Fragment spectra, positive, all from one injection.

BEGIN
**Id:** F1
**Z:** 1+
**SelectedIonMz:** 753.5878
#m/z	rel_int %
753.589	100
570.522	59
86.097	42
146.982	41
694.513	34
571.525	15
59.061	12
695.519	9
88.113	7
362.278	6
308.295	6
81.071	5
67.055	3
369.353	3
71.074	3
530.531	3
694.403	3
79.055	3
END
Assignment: Lipid SM 36:1;O2 (C41H83N2O6P, [M+Na]+); chains and positions are not fixed. Confidence 0.93. It comes off at 8.7 min.
Peak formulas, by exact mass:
- 753.589: C41H83N2NaO6P+ (precursor)
- 694.513: C38H74NNaO6P+ (C3H9N lost)
- 88.113: C5H14N+
- 86.097: C5H12N+
- 81.071: C6H9+
- 79.055: C6H7+
- 67.055: C5H7+
- 59.061: C2H7N2+

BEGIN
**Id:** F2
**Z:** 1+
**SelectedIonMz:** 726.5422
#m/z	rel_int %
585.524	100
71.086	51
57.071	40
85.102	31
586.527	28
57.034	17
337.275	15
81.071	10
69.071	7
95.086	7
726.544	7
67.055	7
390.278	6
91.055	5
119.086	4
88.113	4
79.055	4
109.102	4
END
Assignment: Composition C41H77NO7P+; not identified further. Confidence 0.96. It comes off at 8.7 min.
Peak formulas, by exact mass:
- 726.544: C41H77NO7P+ (precursor)
- 585.524: C39H69O3+ (C2H8NO4P lost)
- 337.275: C21H37O3+
- 119.086: C9H11+
- 95.086: C7H11+
- 91.055: C7H7+
- 85.102: C6H13+
- 81.071: C6H9+
- 71.086: C5H11+
- 69.071: C5H9+
- 67.055: C5H7+
- 57.071: C4H9+
- 57.034: C3H5O+

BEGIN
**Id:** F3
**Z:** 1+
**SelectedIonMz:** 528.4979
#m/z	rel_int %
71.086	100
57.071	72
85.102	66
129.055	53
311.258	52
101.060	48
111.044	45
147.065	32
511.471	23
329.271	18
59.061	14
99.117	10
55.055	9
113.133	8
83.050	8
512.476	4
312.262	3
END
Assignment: Ion C32H66NO4+, likely [M+NH4]+ of C32H62O4; structure open. Likely class: Fatty Acyls. Confidence 0.99. It comes off at 8.7 min.
Peak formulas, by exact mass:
- 511.471: C32H63O4+ (NH3 lost)
- 329.271: C19H37O4+ (C13H29N lost)
- 147.065: C6H11O4+
- 129.055: C6H9O3+
- 113.133: C8H17+
- 111.044: C6H7O2+
- 101.060: C5H9O2+
- 99.117: C7H15+
- 85.102: C6H13+
- 83.050: C5H7O+
- 71.086: C5H11+
- 57.071: C4H9+
- 55.055: C4H7+
Candidates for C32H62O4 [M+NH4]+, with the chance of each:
- bis(11-methyldodecyl) hexanedioate, CC(C)CCCCCCCCCCOC(=O)CCCCC(=O)OCCCCCCCCCCC(C)C 23%
- ditridecyl hexanedioate, CCCCCCCCCCCCCOC(=O)CCCCC(=O)OCCCCCCCCCCCCC 6%
- bis(3-butylnonyl) hexanedioate, CCCCCCC(CCCC)CCOC(=O)CCCCC(=O)OCCC(CCCC)CCCCCC 5%
- other 66%

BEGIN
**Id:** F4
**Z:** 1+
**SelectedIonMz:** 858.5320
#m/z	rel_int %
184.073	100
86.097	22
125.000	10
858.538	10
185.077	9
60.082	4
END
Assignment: Not annotated. It comes off at 8.7 min.

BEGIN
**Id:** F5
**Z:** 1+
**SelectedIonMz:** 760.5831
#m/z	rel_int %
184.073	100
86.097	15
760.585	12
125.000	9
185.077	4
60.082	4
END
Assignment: phosphatidylcholine; PC 34:1; C42H82NO8P; [M+H]+. It comes off at 8.7 min.
Peak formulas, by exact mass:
- 760.585: C42H83NO8P+ (precursor)
- 125.000: C2H6O4P+
- 86.097: C5H12N+

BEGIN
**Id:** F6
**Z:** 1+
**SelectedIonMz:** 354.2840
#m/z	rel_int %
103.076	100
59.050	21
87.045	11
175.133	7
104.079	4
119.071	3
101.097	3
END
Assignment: Ion C17H40NO6+, likely [M+NH4]+ of C17H36O6; structure open. Confidence 0.95. It comes off at 8.7 min.
Peak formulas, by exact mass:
- 175.133: C9H19O3+ (C8H21NO3 lost)
- 103.076: C5H11O2+
- 87.045: C4H7O2+
- 59.050: C3H7O+
Candidates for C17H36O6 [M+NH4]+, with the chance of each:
- CCCCOCCOCCOCOCCOCCOCCCC 42%
- other 58%

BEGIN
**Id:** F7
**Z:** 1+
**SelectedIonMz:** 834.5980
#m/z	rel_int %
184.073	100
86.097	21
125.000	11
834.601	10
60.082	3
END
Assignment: phosphatidylcholine; PC 40:6; C48H84NO8P; [M+H]+. It comes off at 8.7 min.
Peak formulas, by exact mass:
- 834.601: C48H85NO8P+ (precursor)
- 125.000: C2H6O4P+
- 86.097: C5H12N+

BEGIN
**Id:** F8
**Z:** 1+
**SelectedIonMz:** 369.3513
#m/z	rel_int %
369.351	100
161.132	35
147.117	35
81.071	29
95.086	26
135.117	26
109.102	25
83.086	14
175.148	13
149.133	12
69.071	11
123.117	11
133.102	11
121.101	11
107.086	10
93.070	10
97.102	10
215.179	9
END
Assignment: Composition C27H45+; not identified further. Confidence 1.00. It comes off at 8.7 min.
Peak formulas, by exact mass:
- 369.351: C27H45+ (precursor)
- 215.179: C16H23+ (C11H22 lost)
- 175.148: C13H19+ (C14H26 lost)
- 161.132: C12H17+
- 149.133: C11H17+
- 147.117: C11H15+
- 135.117: C10H15+
- 133.102: C10H13+
- 123.117: C9H15+
- 121.101: C9H13+
- 109.102: C8H13+
- 107.086: C8H11+
- 97.102: C7H13+
- 95.086: C7H11+
- 93.070: C7H9+
- 83.086: C6H11+
- 81.071: C6H9+
- 69.071: C5H9+

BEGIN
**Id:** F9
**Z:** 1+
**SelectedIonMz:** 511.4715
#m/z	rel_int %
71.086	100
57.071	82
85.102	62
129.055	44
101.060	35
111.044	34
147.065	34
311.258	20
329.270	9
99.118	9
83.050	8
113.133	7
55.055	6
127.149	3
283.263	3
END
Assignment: Composition C32H63O4+; not identified further. Confidence 0.99. It comes off at 8.7 min.
Peak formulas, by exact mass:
- 329.270: C19H37O4+ (C13H26 lost)
- 311.258: C19H35O3+
- 147.065: C6H11O4+
- 129.055: C6H9O3+
- 113.133: C8H17+
- 111.044: C6H7O2+
- 101.060: C5H9O2+
- 99.118: C7H15+
- 85.102: C6H13+
- 83.050: C5H7O+
- 71.086: C5H11+
- 57.071: C4H9+
- 55.055: C4H7+

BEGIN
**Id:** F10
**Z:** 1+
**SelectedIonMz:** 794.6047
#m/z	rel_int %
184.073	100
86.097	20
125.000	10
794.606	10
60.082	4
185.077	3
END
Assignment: [M+H]+ of PC O-38:5, C46H84NO7P (rule-based lipid annotation). It comes off at 8.7 min.
Peak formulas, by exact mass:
- 794.606: C46H85NO7P+ (precursor)
- 125.000: C2H6O4P+
- 86.097: C5H12N+
- 60.082: C3H10N+

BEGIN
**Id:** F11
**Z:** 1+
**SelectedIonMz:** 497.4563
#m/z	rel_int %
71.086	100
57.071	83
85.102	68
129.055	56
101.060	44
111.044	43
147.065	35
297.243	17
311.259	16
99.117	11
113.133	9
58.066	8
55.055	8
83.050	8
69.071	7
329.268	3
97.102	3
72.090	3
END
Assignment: Composition C31H61O4+; not identified further. Confidence 0.99. It comes off at 8.8 min.
Peak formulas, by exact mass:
- 311.259: C19H35O3+ (C12H26O lost)
- 297.243: C18H33O3+
- 147.065: C6H11O4+
- 129.055: C6H9O3+
- 113.133: C8H17+
- 111.044: C6H7O2+
- 101.060: C5H9O2+
- 99.117: C7H15+
- 85.102: C6H13+
- 83.050: C5H7O+
- 71.086: C5H11+
- 69.071: C5H9+
- 57.071: C4H9+
- 55.055: C4H7+

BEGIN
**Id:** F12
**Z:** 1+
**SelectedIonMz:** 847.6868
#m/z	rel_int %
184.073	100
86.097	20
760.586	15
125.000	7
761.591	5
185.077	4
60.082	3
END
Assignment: Unknown. It comes off at 8.8 min.

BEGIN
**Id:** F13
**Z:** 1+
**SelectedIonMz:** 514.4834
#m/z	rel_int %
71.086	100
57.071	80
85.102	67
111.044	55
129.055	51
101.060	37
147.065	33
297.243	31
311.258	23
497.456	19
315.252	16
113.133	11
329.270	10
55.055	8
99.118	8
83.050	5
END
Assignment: Ion C31H64NO4+, likely [M+NH4]+ of C31H60O4; structure open. Confidence 0.99. It comes off at 8.8 min.
Peak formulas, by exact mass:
- 497.456: C31H61O4+ (NH3 lost)
- 329.270: C19H37O4+ (C12H27N lost)
- 147.065: C6H11O4+
- 129.055: C6H9O3+
- 113.133: C8H17+
- 111.044: C6H7O2+
- 101.060: C5H9O2+
- 99.118: C7H15+
- 85.102: C6H13+
- 83.050: C5H7O+
- 71.086: C5H11+
- 57.071: C4H9+
- 55.055: C4H7+
Candidates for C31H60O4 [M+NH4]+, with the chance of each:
- 1-O-dodecyl 6-O-tridecyl hexanedioate, CCCCCCCCCCCCCOC(=O)CCCCC(=O)OCCCCCCCCCCCC 11%
- CC(C)CCCCCCCCCCOC(=O)CCCCC(=O)OCCCCCCCCCC(C)C (in silico) 4%
- other 85%

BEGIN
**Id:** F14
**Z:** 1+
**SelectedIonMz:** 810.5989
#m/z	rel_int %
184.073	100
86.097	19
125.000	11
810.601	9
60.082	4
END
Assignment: Level 3: PC 38:4 | C46H84NO8P | [M+H]+. It comes off at 8.8 min.
Peak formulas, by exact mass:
- 810.601: C46H85NO8P+ (precursor)
- 125.000: C2H6O4P+
- 86.097: C5H12N+

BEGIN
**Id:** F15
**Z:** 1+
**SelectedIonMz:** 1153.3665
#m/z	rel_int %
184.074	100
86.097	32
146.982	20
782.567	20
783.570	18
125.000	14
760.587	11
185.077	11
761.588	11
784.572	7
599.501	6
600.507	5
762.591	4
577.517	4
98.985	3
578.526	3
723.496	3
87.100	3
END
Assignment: No confident match or formula. It comes off at 8.8 min.

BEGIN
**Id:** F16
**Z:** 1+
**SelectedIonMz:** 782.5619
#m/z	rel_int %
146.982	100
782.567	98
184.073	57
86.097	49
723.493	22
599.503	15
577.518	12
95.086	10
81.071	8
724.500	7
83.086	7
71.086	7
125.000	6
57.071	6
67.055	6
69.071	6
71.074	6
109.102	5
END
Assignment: Ion formula probably C42H82NNaO8P+. Confidence 0.64. It comes off at 8.8 min.
Peak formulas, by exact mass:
- 782.567: C42H82NNaO8P+ (precursor)
- 723.493: C39H73NaO8P+ (C3H9N lost)
- 146.982: C2H5NaO4P+
- 109.102: C8H13+
- 95.086: C7H11+
- 86.097: C5H12N+
- 83.086: C6H11+
- 81.071: C6H9+
- 71.086: C5H11+
- 69.071: C5H9+
- 67.055: C5H7+
- 57.071: C4H9+

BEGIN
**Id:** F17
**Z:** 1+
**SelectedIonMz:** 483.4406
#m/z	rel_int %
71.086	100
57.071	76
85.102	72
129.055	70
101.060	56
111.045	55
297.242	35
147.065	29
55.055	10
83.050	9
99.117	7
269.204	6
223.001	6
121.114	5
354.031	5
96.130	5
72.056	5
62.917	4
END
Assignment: Ion C30H59O4+, likely [M+H]+ of C30H58O4; structure open. Confidence 0.98. It comes off at 8.8 min.
Peak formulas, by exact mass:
- 297.242: C18H33O3+ (C12H26O lost)
- 147.065: C6H11O4+
- 129.055: C6H9O3+
- 111.045: C6H7O2+
- 101.060: C5H9O2+
- 99.117: C7H15+
- 85.102: C6H13+
- 83.050: C5H7O+
- 71.086: C5H11+
- 57.071: C4H9+
- 55.055: C4H7+
Candidates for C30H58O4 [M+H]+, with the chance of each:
- bis(10-methylundecyl) hexanedioate, CC(C)CCCCCCCCCOC(=O)CCCCC(=O)OCCCCCCCCCC(C)C 24%
- didodecyl hexanedioate, CCCCCCCCCCCCOC(=O)CCCCC(=O)OCCCCCCCCCCCC 9%
- bis(2-ethyldecyl) hexanedioate, CCCCCCCCC(CC)COC(=O)CCCCC(=O)OCC(CC)CCCCCCCC 5%
- bis(2-butyloctyl) hexanedioate, CCCCCCC(CCCC)COC(=O)CCCCC(=O)OCC(CCCC)CCCCCC 4%
- other 58%

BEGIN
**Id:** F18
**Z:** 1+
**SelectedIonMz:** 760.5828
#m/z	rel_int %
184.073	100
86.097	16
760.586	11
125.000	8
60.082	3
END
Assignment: Fragments are those of a phosphatidylcholine. Mass fits PC 34:1, C42H82NO8P, as [M+H]+. It comes off at 8.9 min.
Peak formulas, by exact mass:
- 760.586: C42H83NO8P+ (precursor)
- 125.000: C2H6O4P+
- 86.097: C5H12N+

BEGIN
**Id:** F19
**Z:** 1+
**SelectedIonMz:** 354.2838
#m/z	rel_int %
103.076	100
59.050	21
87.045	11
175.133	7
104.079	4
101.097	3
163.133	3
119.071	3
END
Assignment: Ion C17H40NO6+, likely [M+NH4]+ of C17H36O6; structure open. Confidence 0.95. It comes off at 8.9 min.
Peak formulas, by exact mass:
- 175.133: C9H19O3+ (C8H21NO3 lost)
- 103.076: C5H11O2+
- 87.045: C4H7O2+
- 59.050: C3H7O+
Candidates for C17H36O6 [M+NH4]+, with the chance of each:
- CCCCOCCOCCOCOCCOCCOCCCC 42%
- other 58%

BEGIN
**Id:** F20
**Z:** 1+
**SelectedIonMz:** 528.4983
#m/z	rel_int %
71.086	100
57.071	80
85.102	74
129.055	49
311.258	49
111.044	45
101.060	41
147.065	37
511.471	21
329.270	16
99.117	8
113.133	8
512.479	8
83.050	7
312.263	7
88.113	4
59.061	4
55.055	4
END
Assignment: Ion C32H66NO4+, likely [M+NH4]+ of C32H62O4; structure open. Likely class: Fatty Acyls. Confidence 0.99. It comes off at 8.9 min.
Peak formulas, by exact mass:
- 511.471: C32H63O4+ (NH3 lost)
- 329.270: C19H37O4+ (C13H29N lost)
- 147.065: C6H11O4+
- 129.055: C6H9O3+
- 113.133: C8H17+
- 111.044: C6H7O2+
- 101.060: C5H9O2+
- 99.117: C7H15+
- 85.102: C6H13+
- 83.050: C5H7O+
- 71.086: C5H11+
- 57.071: C4H9+
- 55.055: C4H7+
Candidates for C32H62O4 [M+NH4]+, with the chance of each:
- bis(11-methyldodecyl) hexanedioate, CC(C)CCCCCCCCCCOC(=O)CCCCC(=O)OCCCCCCCCCCC(C)C 23%
- ditridecyl hexanedioate, CCCCCCCCCCCCCOC(=O)CCCCC(=O)OCCCCCCCCCCCCC 6%
- bis(3-butylnonyl) hexanedioate, CCCCCCC(CCCC)CCOC(=O)CCCCC(=O)OCCC(CCCC)CCCCCC 5%
- other 66%

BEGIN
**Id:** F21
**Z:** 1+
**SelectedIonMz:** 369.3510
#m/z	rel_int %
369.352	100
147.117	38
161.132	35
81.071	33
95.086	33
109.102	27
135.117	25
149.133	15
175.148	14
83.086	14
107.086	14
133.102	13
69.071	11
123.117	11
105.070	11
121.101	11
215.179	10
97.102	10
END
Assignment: Composition C27H45+; not identified further. Confidence 1.00. It comes off at 8.9 min.
Peak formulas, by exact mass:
- 369.352: C27H45+ (precursor)
- 215.179: C16H23+ (C11H22 lost)
- 175.148: C13H19+ (C14H26 lost)
- 161.132: C12H17+
- 149.133: C11H17+
- 147.117: C11H15+
- 135.117: C10H15+
- 133.102: C10H13+
- 123.117: C9H15+
- 121.101: C9H13+
- 109.102: C8H13+
- 107.086: C8H11+
- 105.070: C8H9+
- 97.102: C7H13+
- 95.086: C7H11+
- 83.086: C6H11+
- 81.071: C6H9+
- 69.071: C5H9+

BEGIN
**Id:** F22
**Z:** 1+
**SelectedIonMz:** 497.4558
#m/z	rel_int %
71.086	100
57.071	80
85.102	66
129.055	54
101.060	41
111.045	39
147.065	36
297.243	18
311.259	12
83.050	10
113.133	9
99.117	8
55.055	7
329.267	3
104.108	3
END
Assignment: Composition C31H61O4+; not identified further. Likely class: Fatty Acyls. Confidence 0.99. It comes off at 8.9 min.
Peak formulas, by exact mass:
- 311.259: C19H35O3+ (C12H26O lost)
- 297.243: C18H33O3+
- 147.065: C6H11O4+
- 129.055: C6H9O3+
- 113.133: C8H17+
- 111.045: C6H7O2+
- 101.060: C5H9O2+
- 99.117: C7H15+
- 85.102: C6H13+
- 83.050: C5H7O+
- 71.086: C5H11+
- 57.071: C4H9+
- 55.055: C4H7+

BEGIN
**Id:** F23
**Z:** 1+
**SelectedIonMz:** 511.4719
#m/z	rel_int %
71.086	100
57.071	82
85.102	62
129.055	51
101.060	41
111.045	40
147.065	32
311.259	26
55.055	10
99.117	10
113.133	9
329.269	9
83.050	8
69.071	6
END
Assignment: Composition C32H63O4+; not identified further. Confidence 0.99. It comes off at 8.9 min.
Peak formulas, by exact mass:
- 329.269: C19H37O4+ (C13H26 lost)
- 311.259: C19H35O3+
- 147.065: C6H11O4+
- 129.055: C6H9O3+
- 113.133: C8H17+
- 111.045: C6H7O2+
- 101.060: C5H9O2+
- 99.117: C7H15+
- 85.102: C6H13+
- 83.050: C5H7O+
- 71.086: C5H11+
- 69.071: C5H9+
- 57.071: C4H9+
- 55.055: C4H7+

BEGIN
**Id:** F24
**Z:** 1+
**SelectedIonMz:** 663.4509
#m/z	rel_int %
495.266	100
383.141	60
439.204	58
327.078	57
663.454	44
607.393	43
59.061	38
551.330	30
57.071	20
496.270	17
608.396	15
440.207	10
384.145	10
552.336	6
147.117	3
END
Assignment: [M+H]+ of C42H63O4P. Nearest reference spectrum Tris(2,4-di-tert-butylphenyl)phosphate, CC(C)(C)c1ccc(OP(=O)(Oc2ccc(C(C)(C)C)cc2C(C)(C)C)Oc2ccc(C(C)(C)C)cc2C(C)(C)C)c(C(C)(C)C)c1; the fit is partial, so an isomer is as likely. It comes off at 8.9 min.
Peak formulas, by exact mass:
- 663.454: C42H64O4P+ (precursor)
- 607.393: C38H56O4P+ (C4H8 lost)
- 551.330: C34H48O4P+ (C8H16 lost)
- 495.266: C30H40O4P+ (C12H24 lost)
- 439.204: C26H32O4P+
- 383.141: C22H24O4P+
- 327.078: C18H16O4P+

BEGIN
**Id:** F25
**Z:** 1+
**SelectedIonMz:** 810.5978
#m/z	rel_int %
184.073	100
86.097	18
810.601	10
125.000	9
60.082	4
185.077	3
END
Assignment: PC 38:4, C46H84NO8P, [M+H]+; phosphatidylcholine by its class-specific fragments. It comes off at 9.0 min.
Peak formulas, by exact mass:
- 810.601: C46H85NO8P+ (precursor)
- 125.000: C2H6O4P+
- 86.097: C5H12N+

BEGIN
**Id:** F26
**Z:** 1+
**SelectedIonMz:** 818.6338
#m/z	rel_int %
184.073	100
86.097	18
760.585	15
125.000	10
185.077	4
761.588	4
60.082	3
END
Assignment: Unassigned. It comes off at 9.0 min.

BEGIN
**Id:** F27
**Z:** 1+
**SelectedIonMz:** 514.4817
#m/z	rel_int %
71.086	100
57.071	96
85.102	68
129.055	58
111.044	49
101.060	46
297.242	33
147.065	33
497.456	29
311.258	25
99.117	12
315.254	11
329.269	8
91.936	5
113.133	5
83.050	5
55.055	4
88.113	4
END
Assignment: Ion C31H64NO4+, likely [M+NH4]+ of C31H60O4; structure open. Confidence 0.99. It comes off at 9.0 min.
Peak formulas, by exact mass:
- 497.456: C31H61O4+ (NH3 lost)
- 329.269: C19H37O4+ (C12H27N lost)
- 315.254: C18H35O4+ (C13H29N lost)
- 147.065: C6H11O4+
- 129.055: C6H9O3+
- 113.133: C8H17+
- 111.044: C6H7O2+
- 101.060: C5H9O2+
- 99.117: C7H15+
- 85.102: C6H13+
- 83.050: C5H7O+
- 71.086: C5H11+
- 57.071: C4H9+
- 55.055: C4H7+
Candidates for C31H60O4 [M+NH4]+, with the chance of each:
- 1-O-dodecyl 6-O-tridecyl hexanedioate, CCCCCCCCCCCCCOC(=O)CCCCC(=O)OCCCCCCCCCCCC 11%
- CC(C)CCCCCCCCCCOC(=O)CCCCC(=O)OCCCCCCCCCC(C)C (in silico) 4%
- other 85%

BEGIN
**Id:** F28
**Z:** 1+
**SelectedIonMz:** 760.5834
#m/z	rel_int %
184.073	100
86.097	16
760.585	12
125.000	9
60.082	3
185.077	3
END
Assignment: PC 34:1, C42H82NO8P, [M+H]+; phosphatidylcholine by its class-specific fragments. Co-elutes with F26, which gives this ion as a fragment: possibly formed in the source. It comes off at 9.0 min.
Peak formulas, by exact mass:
- 760.585: C42H83NO8P+ (precursor)
- 125.000: C2H6O4P+
- 86.097: C5H12N+

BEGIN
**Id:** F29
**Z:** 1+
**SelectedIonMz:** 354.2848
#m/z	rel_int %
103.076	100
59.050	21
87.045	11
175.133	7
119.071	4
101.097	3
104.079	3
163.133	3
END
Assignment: Ion C17H40NO6+, likely [M+NH4]+ of C17H36O6; structure open. Confidence 0.95. It comes off at 9.0 min.
Peak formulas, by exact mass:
- 175.133: C9H19O3+ (C8H21NO3 lost)
- 103.076: C5H11O2+
- 87.045: C4H7O2+
- 59.050: C3H7O+
Candidates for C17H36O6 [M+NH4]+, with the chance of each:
- CCCCOCCOCCOCOCCOCCOCCCC 42%
- other 58%

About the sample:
Species: Homo sapiens
Study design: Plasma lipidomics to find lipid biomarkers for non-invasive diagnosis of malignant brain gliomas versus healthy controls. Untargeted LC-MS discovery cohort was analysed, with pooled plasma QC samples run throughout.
Material: plasma
Extract: chloroform/methanol (2:1)
Dataset: Metabolic detection of malignant brain gliomas through lipidomic analysis
